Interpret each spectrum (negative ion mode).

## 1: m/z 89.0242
89.0242|1000 precursor
43.0189|148 C2H3O- loss of CH2O2
59.0137|40 C2H3O2- loss of CH2O
41.0032|22 C2HO- loss of CH4O2
71.0137|18 C3H3O2- loss of H2O
87.0084|5
ID: Composition C3H5O3-; not identified further. It comes off at 308 s. CE 30.

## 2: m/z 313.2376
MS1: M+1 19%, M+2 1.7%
313.2374|1000 precursor
295.2270|43 C18H31O3- loss of H2O
183.1389|10 C11H19O2- loss of C7H14O2
171.1023|10 C9H15O3- loss of C9H18O
129.0920|8 C7H13O2- loss of C11H20O2
100.9333|6
155.1073|6 C9H15O2- loss of C9H18O2
311.2206|5
ID: Composition C18H33O4-; not identified further. Class: Fatty Acyls. It comes off at 309 s. CE 30.

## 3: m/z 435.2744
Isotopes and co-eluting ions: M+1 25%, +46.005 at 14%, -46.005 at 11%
389.2682|1000 C24H37O4- loss of CH2O2
393.3110|111
173.1039|80
131.0822|34
390.2706|28
349.3216|22
ID: Composition C25H39O6-; not identified further. Class: Steroids and steroid derivatives. It comes off at 309 s. CE 30.

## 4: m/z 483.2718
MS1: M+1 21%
255.2323|1000 C16H31O2-
483.2695|403 precursor
152.9956|122 C3H6O5P-
227.0321|70 C6H12O7P-
100.9335|40
256.2365|32
75.0088|20
ID: [M-H]- of LPG 16:0, C22H45O9P (rule-based lipid annotation). It comes off at 310 s. CE 30.

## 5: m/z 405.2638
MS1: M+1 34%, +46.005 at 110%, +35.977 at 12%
405.2629|1000 precursor
361.2747|10 C23H37O3- loss of CO2
269.2487|7 C17H33O2- loss of C7H4O3
331.2643|6 C22H35O2- loss of C2H2O3
ID: Composition C24H37O5-; not identified further. Possibly formed in the source. It comes off at 310 s. CE 30.

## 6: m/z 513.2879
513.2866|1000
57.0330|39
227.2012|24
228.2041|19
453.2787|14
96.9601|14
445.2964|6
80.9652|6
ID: Unknown. It comes off at 312 s. CE 30.

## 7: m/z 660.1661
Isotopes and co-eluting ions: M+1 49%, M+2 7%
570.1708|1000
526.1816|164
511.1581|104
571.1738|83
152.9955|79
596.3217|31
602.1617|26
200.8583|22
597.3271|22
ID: Unknown. It comes off at 312 s. CE 30.

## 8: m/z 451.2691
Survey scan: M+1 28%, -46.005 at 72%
405.2632|1000 C24H37O5- loss of CH2O2
423.2731|90 C24H39O6- loss of CO
406.2673|46
152.9957|39
78.9589|26
227.2013|21
116.9284|20
ID: Composition C25H39O7-; not identified further. Class: Steroids and steroid derivatives. It comes off at 312 s. CE 30.

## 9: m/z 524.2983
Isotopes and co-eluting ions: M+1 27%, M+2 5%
152.9954|1000 C3H6O5P-
437.2662|508 C21H42O7P- loss of C3H5NO2
78.9589|123 O3P-
171.0060|46 C3H8O6P-
ID: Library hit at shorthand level: LPS 18:0 | C24H48NO9P | [M-H]-. Class: lysophosphatidylserine. It comes off at 312 s. CE 30.

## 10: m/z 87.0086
87.0086|1000 precursor
43.0189|50 C2H3O- loss of CO2
41.0032|35 C2HO- loss of CH2O2
66.0670|16
ID: Composition C3H3O3-; not identified further. It comes off at 313 s. CE 30.

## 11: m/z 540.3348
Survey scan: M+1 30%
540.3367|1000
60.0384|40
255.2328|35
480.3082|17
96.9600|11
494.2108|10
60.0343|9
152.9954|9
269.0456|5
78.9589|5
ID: Unassigned. It comes off at 313 s. CE 30.

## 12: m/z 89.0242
89.0242|1000 precursor
43.0189|113 C2H3O- loss of CH2O2
59.0137|35 C2H3O2- loss of CH2O
41.0032|17 C2HO- loss of CH4O2
71.0138|14 C3H3O2- loss of H2O
ID: Composition C3H5O3-; not identified further. It comes off at 313 s. CE 30.

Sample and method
Species: Mus musculus
MS platform: Thermo Orbitrap Exploris 120
Sample: extract: 80% methanol-water; treatment: sodium fluoride (gavage); material: ileal contents; dose: 12 mg/kg; strain: C57BL/6J; time: 8 weeks
Project: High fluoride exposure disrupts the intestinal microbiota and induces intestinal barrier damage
